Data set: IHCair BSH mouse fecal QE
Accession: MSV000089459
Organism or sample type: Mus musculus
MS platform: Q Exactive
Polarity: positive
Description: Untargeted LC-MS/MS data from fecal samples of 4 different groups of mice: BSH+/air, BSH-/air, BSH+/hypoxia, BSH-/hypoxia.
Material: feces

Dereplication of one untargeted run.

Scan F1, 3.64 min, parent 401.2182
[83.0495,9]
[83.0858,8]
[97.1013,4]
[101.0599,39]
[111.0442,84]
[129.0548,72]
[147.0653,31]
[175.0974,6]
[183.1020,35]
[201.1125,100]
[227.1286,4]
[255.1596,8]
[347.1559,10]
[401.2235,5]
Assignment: The ion is C20H33O8+. Class: Carboxylic acids and derivatives. Estimated probability 1.00.
Peak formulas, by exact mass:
m/z 83.0495 C5H7O+
m/z 83.0858 C6H11+
m/z 97.1013 C7H13+
m/z 101.0599 C5H9O2+
m/z 111.0442 C6H7O2+
m/z 129.0548 C6H9O3+
m/z 147.0653 C6H11O4+
m/z 175.0974 C8H15O4+
m/z 183.1020 C10H15O3+
m/z 201.1125 C10H17O4+
m/z 227.1286 C12H19O4+
m/z 255.1596 C14H23O4+

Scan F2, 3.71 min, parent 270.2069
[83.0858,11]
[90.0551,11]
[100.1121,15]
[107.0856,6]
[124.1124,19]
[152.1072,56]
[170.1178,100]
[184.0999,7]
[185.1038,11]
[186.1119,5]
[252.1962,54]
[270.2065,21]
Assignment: C15H28NO3+; most likely C15H27NO3 as [M+H]+. No structure assigned. Estimated probability 0.97.
Peak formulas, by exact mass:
m/z 83.0858 C6H11+
m/z 90.0551 C3H8NO2+
m/z 100.1121 C6H14N+
m/z 107.0856 C8H11+
m/z 124.1124 C8H14N+
m/z 152.1072 C9H14NO+
m/z 170.1178 C9H16NO2+
m/z 186.1119 C9H16NO3+
m/z 252.1962 C15H26NO2+
m/z 270.2065 C15H28NO3+ (precursor)

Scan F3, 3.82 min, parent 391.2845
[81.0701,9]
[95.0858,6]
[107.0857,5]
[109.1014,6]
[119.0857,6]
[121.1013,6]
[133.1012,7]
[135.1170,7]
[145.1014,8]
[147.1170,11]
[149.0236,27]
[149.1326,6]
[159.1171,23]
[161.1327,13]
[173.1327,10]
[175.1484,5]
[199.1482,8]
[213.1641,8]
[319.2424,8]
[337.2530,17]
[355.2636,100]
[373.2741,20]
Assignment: Neutral formula C24H40O5 ([M+H-H2O]+); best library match cholic acid, SMILES CC(CCC(=O)O)C1CCC2C3C(O)CC4CC(O)CCC4(C)C3CC(O)C12C. Could also be Muricholic acid (CC(CCC(=O)O)C1CCC2C3C(O)C(O)C4CC(O)CCC4(C)C3CCC12C). Compound class: Lipids and lipid-like molecules > Steroids and steroid derivatives.
Peak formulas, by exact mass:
m/z 81.0701 C6H9+
m/z 95.0858 C7H11+
m/z 107.0857 C8H11+
m/z 109.1014 C8H13+
m/z 119.0857 C9H11+
m/z 121.1013 C9H13+
m/z 133.1012 C10H13+
m/z 135.1170 C10H15+
m/z 145.1014 C11H13+
m/z 147.1170 C11H15+
m/z 149.0236 C8H5O3+
m/z 149.1326 C11H17+
m/z 159.1171 C12H15+
m/z 161.1327 C12H17+
m/z 173.1327 C13H17+
m/z 175.1484 C13H19+
m/z 199.1482 C15H19+
m/z 213.1641 C16H21+
m/z 319.2424 C24H31+
m/z 337.2530 C24H33O+
m/z 355.2636 C24H35O2+
m/z 373.2741 C24H37O3+

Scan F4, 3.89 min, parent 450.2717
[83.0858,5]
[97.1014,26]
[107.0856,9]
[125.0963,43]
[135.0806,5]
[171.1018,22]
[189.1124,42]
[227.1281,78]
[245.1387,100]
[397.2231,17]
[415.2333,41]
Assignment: Ion formula probably C21H40NO9+.
Peak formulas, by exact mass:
m/z 83.0858 C6H11+
m/z 97.1014 C7H13+
m/z 107.0856 C8H11+
m/z 125.0963 C8H13O+
m/z 135.0806 C9H11O+
m/z 171.1018 C9H15O3+
m/z 189.1124 C9H17O4+
m/z 227.1281 C12H19O4+
m/z 245.1387 C12H21O5+
m/z 397.2231 C21H33O7+
m/z 415.2333 C21H35O8+

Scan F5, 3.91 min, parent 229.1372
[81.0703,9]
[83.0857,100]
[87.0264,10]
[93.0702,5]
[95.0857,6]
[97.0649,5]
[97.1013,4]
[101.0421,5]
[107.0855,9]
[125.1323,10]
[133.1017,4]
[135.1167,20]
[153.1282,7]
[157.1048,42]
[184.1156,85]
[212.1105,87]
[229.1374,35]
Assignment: The ion is C11H21N2OS+. Estimated probability 0.96.
Peak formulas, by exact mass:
m/z 81.0703 C6H9+
m/z 83.0857 C6H11+
m/z 87.0264 C4H7S+
m/z 93.0702 C7H9+
m/z 95.0857 C7H11+
m/z 97.0649 C6H9O+
m/z 97.1013 C7H13+
m/z 101.0421 C5H9S+
m/z 107.0855 C8H11+
m/z 125.1323 C9H17+
m/z 133.1017 C10H13+
m/z 135.1167 C10H15+
m/z 153.1282 C10H17O+
m/z 157.1048 C9H17S+
m/z 184.1156 C10H18NS+
m/z 212.1105 C11H18NOS+
m/z 229.1374 C11H21N2OS+ (precursor)

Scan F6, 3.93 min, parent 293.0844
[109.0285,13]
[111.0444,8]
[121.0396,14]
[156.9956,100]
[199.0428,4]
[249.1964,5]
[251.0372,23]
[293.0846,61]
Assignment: C15H16O4S, seen as [M+H]+; assigned to 4-((4-Isopropoxyphenyl)sulfonyl)phenol, CC(C)Oc1ccc(S(=O)(=O)c2ccc(O)cc2)cc1. Estimated probability 0.91.
Peak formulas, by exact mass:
m/z 109.0285 C6H5O2+
m/z 111.0444 C6H7O2+
m/z 156.9956 C6H5O3S+ (*S(=O)(=O)c1ccc(O)cc1)
m/z 199.0428 C9H11O3S+ (*S(=O)(=O)c1ccc(OC(C)C)cc1)
m/z 251.0372 C12H11O4S+
m/z 293.0846 C15H17O4S+ (precursor)
Candidates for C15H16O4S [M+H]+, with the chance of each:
4-((4-Isopropoxyphenyl)sulfonyl)phenol, CC(C)Oc1ccc(S(=O)(=O)c2ccc(O)cc2)cc1, p=0.91
other, p=0.09

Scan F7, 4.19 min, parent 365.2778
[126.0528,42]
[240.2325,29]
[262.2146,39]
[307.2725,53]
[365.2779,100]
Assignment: [M+Na]+ of C19H38N2O3: Lauramidopropyl betaine, CCCCCCCCCCCC(=O)NCCC[N+](C)(C)CC(=O)[O-], or an isomer much like it. Class: Carboxylic acids and derivatives. Estimated probability 0.94.
Peak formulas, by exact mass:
m/z 126.0528 C4H9NNaO2+
m/z 240.2325 C15H30NO+
m/z 262.2146 C15H29NNaO+
m/z 307.2725 C17H36N2NaO+
m/z 365.2779 C19H38N2NaO3+ (precursor)
Candidates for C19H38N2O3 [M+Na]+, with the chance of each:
Lauramidopropyl betaine, CCCCCCCCCCCC(=O)NCCC[N+](C)(C)CC(=O)[O-], p=0.94
other, p=0.06

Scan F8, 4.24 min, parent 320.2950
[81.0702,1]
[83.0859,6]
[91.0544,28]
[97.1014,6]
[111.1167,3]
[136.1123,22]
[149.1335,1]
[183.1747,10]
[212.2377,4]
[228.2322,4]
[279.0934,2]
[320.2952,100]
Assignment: C21H38NO+; most likely C21H38NO as [M]+. No structure assigned. Class: Benzene and substituted derivatives. Estimated probability 0.70.
Peak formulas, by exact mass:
m/z 81.0702 C6H9+
m/z 83.0859 C6H11+
m/z 91.0544 C7H7+
m/z 97.1014 C7H13+
m/z 111.1167 C8H15+
m/z 136.1123 C9H14N+
m/z 149.1335 C11H17+
m/z 183.1747 C12H23O+
m/z 212.2377 C14H30N+
m/z 228.2322 C14H30NO+
m/z 320.2952 C21H38NO+ (precursor)

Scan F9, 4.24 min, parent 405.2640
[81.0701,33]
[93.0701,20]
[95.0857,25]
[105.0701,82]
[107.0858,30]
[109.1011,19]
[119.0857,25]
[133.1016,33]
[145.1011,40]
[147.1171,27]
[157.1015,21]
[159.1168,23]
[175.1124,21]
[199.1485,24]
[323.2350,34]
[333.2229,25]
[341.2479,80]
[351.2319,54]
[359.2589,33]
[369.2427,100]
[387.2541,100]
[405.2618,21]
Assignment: Level 3: related to the [M+H]+ ion of 12-Ketolithocholic acid, CC(CCC(=O)O)C1CCC2C3CCC4CC(O)CCC4(C)C3CC(=O)C12C, with +O -H2 (+13.9793 Da). Formula C24H36O5, [M+H]+. The formula is firmer than the structure.
Peak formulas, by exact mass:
m/z 81.0701 C6H9+
m/z 93.0701 C7H9+
m/z 95.0857 C7H11+
m/z 105.0701 C8H9+
m/z 107.0858 C8H11+
m/z 109.1011 C8H13+
m/z 119.0857 C9H11+
m/z 133.1016 C10H13+
m/z 145.1011 C11H13+
m/z 147.1171 C11H15+
m/z 157.1015 C12H13+
m/z 159.1168 C12H15+
m/z 175.1124 C12H15O+
m/z 199.1485 C15H19+
m/z 333.2229 C24H29O+
m/z 341.2479 C23H33O2+
m/z 351.2319 C24H31O2+
m/z 369.2427 C24H33O3+
m/z 387.2541 C24H35O4+
m/z 405.2618 C24H37O5+ (precursor)

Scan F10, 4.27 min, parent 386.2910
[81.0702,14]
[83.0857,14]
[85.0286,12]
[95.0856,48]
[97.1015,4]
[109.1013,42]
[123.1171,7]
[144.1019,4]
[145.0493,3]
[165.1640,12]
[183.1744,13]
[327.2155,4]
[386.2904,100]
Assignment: The ion is C21H40NO5+. Estimated probability 1.00.
Peak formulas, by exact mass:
m/z 81.0702 C6H9+
m/z 83.0857 C6H11+
m/z 85.0286 C4H5O2+
m/z 95.0856 C7H11+
m/z 97.1015 C7H13+
m/z 109.1013 C8H13+
m/z 123.1171 C9H15+
m/z 144.1019 C7H14NO2+
m/z 145.0493 C6H9O4+
m/z 165.1640 C12H21+
m/z 183.1744 C12H23O+
m/z 386.2904 C21H40NO5+ (precursor)

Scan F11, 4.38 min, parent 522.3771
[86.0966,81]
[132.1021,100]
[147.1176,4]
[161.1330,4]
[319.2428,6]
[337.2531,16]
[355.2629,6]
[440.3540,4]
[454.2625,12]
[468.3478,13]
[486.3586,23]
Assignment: C30H52NO6+; most likely C30H51NO6 as [M+H]+. No structure assigned. Class: Steroids and steroid derivatives. Estimated probability 0.94.
Peak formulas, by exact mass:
m/z 86.0966 C5H12N+
m/z 132.1021 C6H14NO2+
m/z 147.1176 C11H15+
m/z 161.1330 C12H17+
m/z 440.3540 C29H46NO2+
m/z 468.3478 C30H46NO3+
m/z 486.3586 C30H48NO4+
Candidates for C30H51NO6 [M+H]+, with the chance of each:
CC(C)CC(NC(=O)CCC(C)C1CCC2C3C(O)C(O)C4CC(O)CCC4(C)C3CCC12C)C(=O)O (in silico), p=0.20
Ile/Leu-gMCA, CCC(C)C(NC(=O)CCC(C)C1CCC2C3C(O)C(O)C4CC(O)CCC4(C)C3CCC12C)C(=O)O (in silico), p=0.03
other, p=0.77

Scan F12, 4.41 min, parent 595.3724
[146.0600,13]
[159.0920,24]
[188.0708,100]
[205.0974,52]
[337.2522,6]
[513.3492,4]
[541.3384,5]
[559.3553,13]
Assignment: C35H51N2O6+; most likely C35H50N2O6 as [M+H]+. No structure assigned. Class: Steroids and steroid derivatives. Estimated probability 1.00.
Peak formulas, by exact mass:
m/z 146.0600 C9H8NO+
m/z 159.0920 C10H11N2+
m/z 188.0708 C11H10NO2+
m/z 205.0974 C11H13N2O2+
m/z 337.2522 C24H33O+
m/z 513.3492 C34H45N2O2+
m/z 559.3553 C35H47N2O4+

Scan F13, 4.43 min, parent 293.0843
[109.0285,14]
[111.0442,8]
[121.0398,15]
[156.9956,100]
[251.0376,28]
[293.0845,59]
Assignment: C15H16O4S, seen as [M+H]+; assigned to 4-((4-Isopropoxyphenyl)sulfonyl)phenol, CC(C)Oc1ccc(S(=O)(=O)c2ccc(O)cc2)cc1. Class: Benzene and substituted derivatives. Estimated probability 0.91.
Peak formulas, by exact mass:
m/z 109.0285 C6H5O2+
m/z 111.0442 C6H7O2+
m/z 156.9956 C6H5O3S+ (*S(=O)(=O)c1ccc(O)cc1)
m/z 251.0376 C12H11O4S+
m/z 293.0845 C15H17O4S+ (precursor)
Candidates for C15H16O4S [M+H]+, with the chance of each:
4-((4-Isopropoxyphenyl)sulfonyl)phenol, CC(C)Oc1ccc(S(=O)(=O)c2ccc(O)cc2)cc1, p=0.91
other, p=0.09

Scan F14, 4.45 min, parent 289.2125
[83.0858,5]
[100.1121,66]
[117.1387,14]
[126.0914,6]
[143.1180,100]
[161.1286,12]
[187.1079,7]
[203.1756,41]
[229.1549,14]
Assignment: C14H29N2O4+; most likely C14H28N2O4 as [M+H]+. No structure assigned. Estimated probability 0.99.
Peak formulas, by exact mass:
m/z 83.0858 C6H11+
m/z 100.1121 C6H14N+
m/z 117.1387 C6H17N2+
m/z 126.0914 C7H12NO+
m/z 143.1180 C7H15N2O+
m/z 161.1286 C7H17N2O2+
m/z 187.1079 C8H15N2O3+
m/z 203.1756 C10H23N2O2+
m/z 229.1549 C11H21N2O3+
Candidates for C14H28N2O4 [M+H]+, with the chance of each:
CC(C)OC(=O)NCCCCCCNC(=O)OC(C)C, p=0.19
other, p=0.81

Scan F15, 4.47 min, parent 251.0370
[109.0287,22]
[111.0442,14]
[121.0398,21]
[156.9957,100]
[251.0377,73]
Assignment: [M+H]+ of Bisphenol S (C12H10O4S); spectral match. c1cc(O)ccc1S(=O)(=O)c1ccc(O)cc1. (Benzenoids > Benzene and substituted derivatives) Possibly an in-source product of F13.
Peak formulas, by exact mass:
m/z 109.0287 C6H5O2+
m/z 111.0442 C6H7O2+
m/z 156.9957 C6H5O3S+ (*S(=O)(=O)c1ccc(O)cc1)
m/z 251.0377 C12H11O4S+ (precursor)

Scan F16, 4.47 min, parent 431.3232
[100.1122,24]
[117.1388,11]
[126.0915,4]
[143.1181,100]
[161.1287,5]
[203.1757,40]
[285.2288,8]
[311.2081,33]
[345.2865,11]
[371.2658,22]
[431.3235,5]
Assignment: C21H43N4O5+; most likely C21H42N4O5 as [M+H]+. No structure assigned. Estimated probability 0.99.
Peak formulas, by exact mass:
m/z 100.1122 C6H14N+
m/z 117.1388 C6H17N2+
m/z 126.0915 C7H12NO+
m/z 143.1181 C7H15N2O+
m/z 161.1287 C7H17N2O2+
m/z 203.1757 C10H23N2O2+
m/z 285.2288 C14H29N4O2+
m/z 345.2865 C17H37N4O3+
m/z 371.2658 C18H35N4O4+
m/z 431.3235 C21H43N4O5+ (precursor)

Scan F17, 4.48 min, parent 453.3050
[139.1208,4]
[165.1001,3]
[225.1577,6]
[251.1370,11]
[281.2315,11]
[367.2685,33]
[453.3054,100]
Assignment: C21H42N4NaO5+; most likely C21H42N4O5 as [M+Na]+. No structure assigned. Class: Organic carbonic acids and derivatives. Estimated probability 0.95.
Peak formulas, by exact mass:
m/z 139.1208 C6H16N2Na+
m/z 165.1001 C7H14N2NaO+
m/z 225.1577 C10H22N2NaO2+
m/z 251.1370 C11H20N2NaO3+
m/z 281.2315 C13H30N4NaO+
m/z 367.2685 C17H36N4NaO3+
m/z 453.3054 C21H42N4NaO5+ (precursor)

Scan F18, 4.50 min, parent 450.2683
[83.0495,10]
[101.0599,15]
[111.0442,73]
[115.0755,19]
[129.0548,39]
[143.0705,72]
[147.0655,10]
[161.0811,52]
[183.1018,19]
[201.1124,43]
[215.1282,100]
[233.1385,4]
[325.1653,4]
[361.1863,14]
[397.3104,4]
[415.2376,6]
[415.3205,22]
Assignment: C21H40NO9+; most likely C21H36O9 as [M+NH4]+. No structure assigned. Estimated probability 0.97.
Peak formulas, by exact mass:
m/z 83.0495 C5H7O+
m/z 101.0599 C5H9O2+
m/z 111.0442 C6H7O2+
m/z 115.0755 C6H11O2+
m/z 129.0548 C6H9O3+
m/z 143.0705 C7H11O3+
m/z 147.0655 C6H11O4+
m/z 161.0811 C7H13O4+
m/z 183.1018 C10H15O3+
m/z 201.1124 C10H17O4+
m/z 215.1282 C11H19O4+
m/z 233.1385 C11H21O5+
m/z 361.1863 C17H29O8+

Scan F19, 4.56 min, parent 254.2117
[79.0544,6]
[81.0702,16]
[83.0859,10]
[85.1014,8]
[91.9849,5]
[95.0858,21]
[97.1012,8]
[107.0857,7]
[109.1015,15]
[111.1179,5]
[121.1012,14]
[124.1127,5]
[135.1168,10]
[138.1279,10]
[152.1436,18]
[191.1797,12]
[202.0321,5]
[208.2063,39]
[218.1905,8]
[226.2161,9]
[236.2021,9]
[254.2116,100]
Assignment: The ion is C15H28NO2+. Estimated probability 0.99.
Peak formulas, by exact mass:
m/z 79.0544 C6H7+
m/z 81.0702 C6H9+
m/z 83.0859 C6H11+
m/z 85.1014 C6H13+
m/z 95.0858 C7H11+
m/z 97.1012 C7H13+
m/z 107.0857 C8H11+
m/z 109.1015 C8H13+
m/z 111.1179 C8H15+
m/z 121.1012 C9H13+
m/z 124.1127 C8H14N+
m/z 135.1168 C10H15+
m/z 138.1279 C9H16N+
m/z 152.1436 C10H18N+
m/z 191.1797 C14H23+
m/z 208.2063 C14H26N+
m/z 218.1905 C15H24N+
m/z 226.2161 C14H28NO+
m/z 236.2021 C15H26NO+
m/z 254.2116 C15H28NO2+ (precursor)

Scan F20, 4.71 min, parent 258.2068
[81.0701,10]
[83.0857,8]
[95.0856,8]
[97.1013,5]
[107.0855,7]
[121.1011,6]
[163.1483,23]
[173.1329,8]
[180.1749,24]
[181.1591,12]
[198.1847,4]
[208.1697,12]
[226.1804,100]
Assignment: C14H28NO3+; most likely C14H27NO3 as [M+H]+. No structure assigned. Class: Fatty Acyls. Estimated probability 0.99.
Peak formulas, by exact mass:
m/z 81.0701 C6H9+
m/z 83.0857 C6H11+
m/z 95.0856 C7H11+
m/z 97.1013 C7H13+
m/z 107.0855 C8H11+
m/z 121.1011 C9H13+
m/z 163.1483 C12H19+
m/z 173.1329 C13H17+
m/z 180.1749 C12H22N+
m/z 181.1591 C12H21O+
m/z 198.1847 C12H24NO+
m/z 208.1697 C13H22NO+
m/z 226.1804 C13H24NO2+
Candidates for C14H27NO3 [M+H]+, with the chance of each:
COC(=O)CCCCCCCCCCCC(N)=O (in silico), p=0.09
14-amino-14-oxotetradecanoic acid, NC(=O)CCCCCCCCCCCCC(=O)O (in silico), p=0.03
other, p=0.88

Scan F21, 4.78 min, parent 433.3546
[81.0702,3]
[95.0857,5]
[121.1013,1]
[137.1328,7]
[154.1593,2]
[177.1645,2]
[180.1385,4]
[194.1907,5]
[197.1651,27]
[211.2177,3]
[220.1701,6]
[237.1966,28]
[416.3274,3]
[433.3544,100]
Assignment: C25H45N4O2+; most likely C25H44N4O2 as [M+H]+. No structure assigned. Estimated probability 0.74.
Peak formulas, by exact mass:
m/z 81.0702 C6H9+
m/z 95.0857 C7H11+
m/z 121.1013 C9H13+
m/z 137.1328 C10H17+
m/z 154.1593 C10H20N+
m/z 177.1645 C13H21+
m/z 180.1385 C11H18NO+
m/z 194.1907 C13H24N+
m/z 197.1651 C11H21N2O+
m/z 211.2177 C13H27N2+
m/z 220.1701 C14H22NO+
m/z 237.1966 C14H25N2O+
m/z 416.3274 C25H42N3O2+
m/z 433.3544 C25H45N4O2+ (precursor)

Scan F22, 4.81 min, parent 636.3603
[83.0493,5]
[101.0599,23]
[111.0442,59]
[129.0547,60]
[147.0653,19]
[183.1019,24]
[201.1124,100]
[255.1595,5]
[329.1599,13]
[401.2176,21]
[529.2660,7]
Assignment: C30H54NO13+; most likely C30H50O13 as [M+NH4]+. No structure assigned. Estimated probability 0.95.
Peak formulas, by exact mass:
m/z 83.0493 C5H7O+
m/z 101.0599 C5H9O2+
m/z 111.0442 C6H7O2+
m/z 129.0547 C6H9O3+
m/z 147.0653 C6H11O4+
m/z 183.1019 C10H15O3+
m/z 201.1124 C10H17O4+
m/z 255.1595 C14H23O4+
m/z 329.1599 C16H25O7+
m/z 401.2176 C20H33O8+
Candidates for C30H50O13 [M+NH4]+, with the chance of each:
O=C(O)CCCCC(=O)OCCCCOC(=O)CCCCC(=O)OCCCCOC(=O)CCCCC(=O)OCCCCO (in silico), p=0.19
other, p=0.81

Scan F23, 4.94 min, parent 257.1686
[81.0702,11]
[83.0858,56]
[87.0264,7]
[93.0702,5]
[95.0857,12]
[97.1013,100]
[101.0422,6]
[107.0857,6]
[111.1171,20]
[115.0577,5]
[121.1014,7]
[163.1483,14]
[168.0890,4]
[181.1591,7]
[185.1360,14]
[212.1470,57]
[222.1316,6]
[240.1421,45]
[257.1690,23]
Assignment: The ion is C13H25N2OS+. Estimated probability 0.99.
Peak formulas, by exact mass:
m/z 81.0702 C6H9+
m/z 83.0858 C6H11+
m/z 87.0264 C4H7S+
m/z 93.0702 C7H9+
m/z 95.0857 C7H11+
m/z 97.1013 C7H13+
m/z 101.0422 C5H9S+
m/z 107.0857 C8H11+
m/z 111.1171 C8H15+
m/z 115.0577 C6H11S+
m/z 121.1014 C9H13+
m/z 163.1483 C12H19+
m/z 181.1591 C12H21O+
m/z 185.1360 C11H21S+
m/z 212.1470 C12H22NS+
m/z 222.1316 C13H20NS+
m/z 240.1421 C13H22NOS+
m/z 257.1690 C13H25N2OS+ (precursor)

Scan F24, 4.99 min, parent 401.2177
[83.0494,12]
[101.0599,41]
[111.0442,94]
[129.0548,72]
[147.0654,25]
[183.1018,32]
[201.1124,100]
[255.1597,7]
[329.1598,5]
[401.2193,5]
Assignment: The ion is C20H33O8+. Class: Carboxylic acids and derivatives. Estimated probability 1.00.
Peak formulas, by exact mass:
m/z 83.0494 C5H7O+
m/z 101.0599 C5H9O2+
m/z 111.0442 C6H7O2+
m/z 129.0548 C6H9O3+
m/z 147.0654 C6H11O4+
m/z 183.1018 C10H15O3+
m/z 201.1124 C10H17O4+
m/z 255.1597 C14H23O4+
m/z 329.1598 C16H25O7+
m/z 401.2193 C20H33O8+ (precursor)

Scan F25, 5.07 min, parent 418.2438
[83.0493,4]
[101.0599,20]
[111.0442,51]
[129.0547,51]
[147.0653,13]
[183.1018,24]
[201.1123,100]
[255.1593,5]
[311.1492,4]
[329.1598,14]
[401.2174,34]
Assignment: The ion is C20H36NO8+. Estimated probability 1.00.
Peak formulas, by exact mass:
m/z 83.0493 C5H7O+
m/z 101.0599 C5H9O2+
m/z 111.0442 C6H7O2+
m/z 129.0547 C6H9O3+
m/z 147.0653 C6H11O4+
m/z 183.1018 C10H15O3+
m/z 201.1123 C10H17O4+
m/z 255.1593 C14H23O4+
m/z 329.1598 C16H25O7+
m/z 401.2174 C20H33O8+
